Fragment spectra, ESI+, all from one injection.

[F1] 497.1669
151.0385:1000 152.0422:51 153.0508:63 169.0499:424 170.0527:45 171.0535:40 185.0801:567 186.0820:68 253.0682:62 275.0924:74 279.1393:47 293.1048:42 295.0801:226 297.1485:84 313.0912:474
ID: Ion C23H29O12+, likely [M+H]+ of C23H28O12; structure open. Class: Tannins. Confidence 0.95. RT = 3.3 min.
Structure candidates for C23H28O12 [M+H]+, most likely first: 0.52 COc1cc(C(=O)OCC2OC(Oc3cc(OC)c(OC)c(OC)c3)C(O)C(O)C2O)ccc1O | 0.48 not listed
Peak formulas, by exact mass: 151.0385 C8H7O3+ | 169.0499 C8H9O4+ | 185.0801 C9H13O4+ | 253.0682 C12H13O6+ | 275.0924 C15H15O5+ | 279.1393 C19H19O2+ | 295.0801 C14H15O7+ | 297.1485 C19H21O3+ | 313.0912 C14H17O8+ loss of C9H12O4

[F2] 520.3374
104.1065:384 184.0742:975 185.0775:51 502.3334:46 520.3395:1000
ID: Level 3: LPC 18:2 | C26H50NO7P | [M+H]+. RT = 5.7 min.
Peak formulas, by exact mass: 104.1065 C5H14NO+ | 520.3395 C26H51NO7P+ (precursor)

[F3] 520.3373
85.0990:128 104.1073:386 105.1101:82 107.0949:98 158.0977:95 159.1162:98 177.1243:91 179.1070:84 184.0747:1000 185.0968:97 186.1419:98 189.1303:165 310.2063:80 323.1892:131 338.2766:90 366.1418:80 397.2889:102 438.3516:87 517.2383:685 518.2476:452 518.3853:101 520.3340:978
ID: Fragments are those of a lysophosphatidylcholine. Mass fits LPC 18:2, C26H50NO7P, as [M+H]+. The chain is known only by its carbons and double bonds. RT = 5.7 min.
Peak formulas, by exact mass: 104.1073 C5H14NO+ | 159.1162 C12H15+ | 179.1070 C11H15O2+ | 184.0747 C12H10NO+ | 185.0968 C13H13O+ | 397.2889 C23H42O3P+ loss of C3H9NO4 | 520.3340 C26H51NO7P+ (precursor)

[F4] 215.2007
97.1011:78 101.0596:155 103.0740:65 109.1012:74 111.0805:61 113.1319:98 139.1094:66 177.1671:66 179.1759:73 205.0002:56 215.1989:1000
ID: Ion C13H27O2+, likely [M+H]+ of C13H26O2; structure open. Confidence 0.92. RT = 6.6 min.
Structure candidates for C13H26O2 [M+H]+, most likely first: 0.30 Octyl 2-methylbutyrate, CCCCCCCCOC(=O)C(C)CC | 0.11 Undecyl acetate, CCCCCCCCCCCOC(C)=O | 0.10 Octyl isovalerate, CCCCCCCCOC(=O)CC(C)C | 0.05 2-methyldecyl acetate, CCCCCCCCC(C)COC(C)=O | 0.44 not listed
Peak formulas, by exact mass: 97.1011 C7H13+ loss of C6H14O2 | 101.0596 C5H9O2+ loss of C8H18 | 103.0740 C5H11O2+ loss of C8H16 | 109.1012 C8H13+ loss of C5H14O2 | 111.0805 C7H11O+ loss of C6H16O | 113.1319 C8H17+ loss of C5H10O2 | 215.1989 C13H27O2+ (precursor)

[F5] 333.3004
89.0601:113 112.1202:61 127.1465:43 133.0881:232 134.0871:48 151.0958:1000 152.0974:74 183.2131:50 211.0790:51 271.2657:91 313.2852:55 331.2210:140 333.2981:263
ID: Ion C19H41O4+, likely [M+H]+ of C19H40O4; structure open. Class: Organooxygen compounds. Confidence 0.95. RT = 7.1 min.
Structure candidates for C19H40O4 [M+H]+, most likely first: 0.51 2-[2-(2-tridecoxyethoxy)ethoxy]ethanol, CCCCCCCCCCCCCOCCOCCOCCO | 0.05 2-[2-[2-(11-methyldodecoxy)ethoxy]ethoxy]ethanol, CC(C)CCCCCCCCCCOCCOCCOCCO | 0.44 not listed
Peak formulas, by exact mass: 151.0958 C6H15O4+ loss of C13H26 | 333.2981 C19H41O4+ (precursor)

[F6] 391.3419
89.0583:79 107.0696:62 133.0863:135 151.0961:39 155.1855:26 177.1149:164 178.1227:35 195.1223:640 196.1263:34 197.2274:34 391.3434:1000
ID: Ion C22H47O5+, likely [M+H]+ of C22H46O5; structure open. Class: Organooxygen compounds. Confidence 0.94. RT = 7.4 min.
Structure candidates for C22H46O5 [M+H]+, most likely first: 0.58 2-[2-[2-(2-tetradecoxyethoxy)ethoxy]ethoxy]ethanol, CCCCCCCCCCCCCCOCCOCCOCCOCCO | 0.42 not listed
Peak formulas, by exact mass: 107.0696 C4H11O3+ | 151.0961 C6H15O4+ | 195.1223 C8H19O5+ loss of C14H28 | 197.2274 C14H29+ loss of C8H18O5 | 391.3434 C22H47O5+ (precursor)

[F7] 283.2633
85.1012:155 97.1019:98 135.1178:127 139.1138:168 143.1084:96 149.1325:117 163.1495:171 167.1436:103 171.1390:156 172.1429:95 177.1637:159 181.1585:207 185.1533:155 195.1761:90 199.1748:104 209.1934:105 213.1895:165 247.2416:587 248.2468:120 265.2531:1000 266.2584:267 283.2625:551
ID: Ion formula C18H35O2+; adduct and structure open. Confidence 1.00. RT = 7.8 min.
Peak formulas, by exact mass: 85.1012 C6H13+ loss of C12H22O2 | 97.1019 C7H13+ loss of C11H22O2 | 135.1178 C10H15+ loss of C8H20O2 | 149.1325 C11H17+ loss of C7H18O2 | 167.1436 C11H19O+ loss of C7H16O | 171.1390 C10H19O2+ loss of C8H16 | 181.1585 C12H21O+ loss of C6H14O | 185.1533 C11H21O2+ loss of C7H14 | 247.2416 C18H31+ loss of 2 H2O | 265.2531 C18H33O+ loss of H2O | 283.2625 C18H35O2+ (precursor)

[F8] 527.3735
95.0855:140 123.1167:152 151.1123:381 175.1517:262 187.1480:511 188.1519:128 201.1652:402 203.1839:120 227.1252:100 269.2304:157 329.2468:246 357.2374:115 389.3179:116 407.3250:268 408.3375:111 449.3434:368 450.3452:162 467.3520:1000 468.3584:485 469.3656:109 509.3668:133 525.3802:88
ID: Ion formula C33H51O5+; adduct and structure open. Confidence 0.99. RT = 8.0 min.
Structure candidates for C33H50O5 [M+H]+, most likely first: 0.06 COC(=O)C12CCC3(C)C(=CCC4C5(C)CCC(=O)C(C)(C)C5CCC43C)C1CC(C)(C)C(OC(C)=O)C2 | 0.05 COC(=O)C12CCC(C)=C(C=CC34OC3(C)CCC3C(C)(C)C(OC(C)=O)CCC34C)C1CC(C)(C)CC2 | 0.89 not listed
Peak formulas, by exact mass: 95.0855 C7H11+ | 123.1167 C9H15+ | 151.1123 C10H15O+ | 187.1480 C14H19+ | 329.2468 C22H33O2+ loss of C11H18O3 | 389.3179 C29H41+ loss of C4H10O5 | 449.3434 C31H45O2+ loss of C2H6O3 | 467.3520 C31H47O3+ loss of C2H4O2 | 469.3656 C31H49O3+ loss of C2H2O2

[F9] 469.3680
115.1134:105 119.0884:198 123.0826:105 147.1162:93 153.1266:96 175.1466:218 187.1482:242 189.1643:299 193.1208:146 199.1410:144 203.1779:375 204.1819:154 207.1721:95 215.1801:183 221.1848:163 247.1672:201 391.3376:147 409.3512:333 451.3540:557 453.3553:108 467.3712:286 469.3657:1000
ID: Ion formula C31H49O3+; adduct and structure open. Confidence 0.98. RT = 8.1 min.
Peak formulas, by exact mass: 147.1162 C11H15+ | 153.1266 C10H17O+ | 175.1466 C13H19+ | 187.1482 C14H19+ | 189.1643 C14H21+ | 193.1208 C12H17O2+ | 203.1779 C15H23+ | 215.1801 C16H23+ | 247.1672 C16H23O2+ | 391.3376 C29H43+ loss of C2H6O3 | 451.3540 C31H47O2+ loss of H2O | 469.3657 C31H49O3+ (precursor)

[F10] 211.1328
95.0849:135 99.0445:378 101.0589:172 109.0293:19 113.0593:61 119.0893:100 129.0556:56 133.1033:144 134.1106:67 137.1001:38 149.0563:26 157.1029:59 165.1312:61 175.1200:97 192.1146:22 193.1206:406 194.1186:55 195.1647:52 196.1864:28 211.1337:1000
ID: Ion formula C12H19O3+; adduct and structure open. Confidence 1.00. RT = 8.4 min.
Peak formulas, by exact mass: 95.0849 C7H11+ loss of C5H8O3 | 99.0445 C5H7O2+ loss of C7H12O | 101.0589 C5H9O2+ loss of C7H10O | 109.0293 C6H5O2+ loss of C6H14O | 113.0593 C6H9O2+ loss of C6H10O | 129.0556 C6H9O3+ loss of C6H10 | 193.1206 C12H17O2+ loss of H2O | 211.1337 C12H19O3+ (precursor)

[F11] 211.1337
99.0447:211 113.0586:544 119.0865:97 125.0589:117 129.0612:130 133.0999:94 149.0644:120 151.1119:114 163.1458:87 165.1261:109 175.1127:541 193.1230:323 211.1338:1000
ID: Ion C12H19O3+, likely [M+H]+ of C12H18O3; structure open. Class: Organooxygen compounds. Confidence 0.98. RT = 8.4 min.
Structure candidates for C12H18O3 [M+H]+, most likely first: 0.36 Jasmonic acid, CCC=CCC1C(=O)CCC1CC(=O)O | 0.64 not listed
Peak formulas, by exact mass: 99.0447 C5H7O2+ loss of C7H12O | 113.0586 C6H9O2+ loss of C6H10O | 119.0865 C9H11+ loss of C3H8O3 | 125.0589 C7H9O2+ loss of C5H10O | 133.0999 C10H13+ loss of C2H6O3 | 151.1119 C10H15O+ loss of C2H4O2 | 165.1261 C11H17O+ loss of CH2O2 | 175.1127 C12H15O+ loss of 2 H2O | 193.1230 C12H17O2+ loss of H2O | 211.1338 C12H19O3+ (precursor)

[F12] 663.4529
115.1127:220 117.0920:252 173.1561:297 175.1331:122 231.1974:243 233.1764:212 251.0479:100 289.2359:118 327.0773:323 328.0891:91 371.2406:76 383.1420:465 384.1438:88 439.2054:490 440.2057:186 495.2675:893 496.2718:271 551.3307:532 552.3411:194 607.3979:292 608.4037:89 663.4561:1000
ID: Level 3: C42H63O4P | [M+H]+ | Tris(2,4-di-tert-butylphenyl)phosphate or isomer | CC(C)(C)c1ccc(OP(=O)(Oc2ccc(C(C)(C)C)cc2C(C)(C)C)Oc2ccc(C(C)(C)C)cc2C(C)(C)C)c(C(C)(C)C)c1. Class: Organic acids and derivatives > Organic phosphoric acids and derivatives. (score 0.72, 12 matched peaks). RT = 9.2 min.
Peak formulas, by exact mass: 383.1420 C22H24O4P+ | 439.2054 C26H32O4P+ | 495.2675 C30H40O4P+ loss of C12H24 | 551.3307 C34H48O4P+ loss of C8H16 | 663.4561 C42H64O4P+ (precursor)

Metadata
Organism: Homo sapiens
Acquired on: maXis
Preparation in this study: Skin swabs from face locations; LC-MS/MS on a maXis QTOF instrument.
Sample metadata: time: day 14, 24 hours after use; treatment: Colgate facial cleanser; material: facial skin swab
Data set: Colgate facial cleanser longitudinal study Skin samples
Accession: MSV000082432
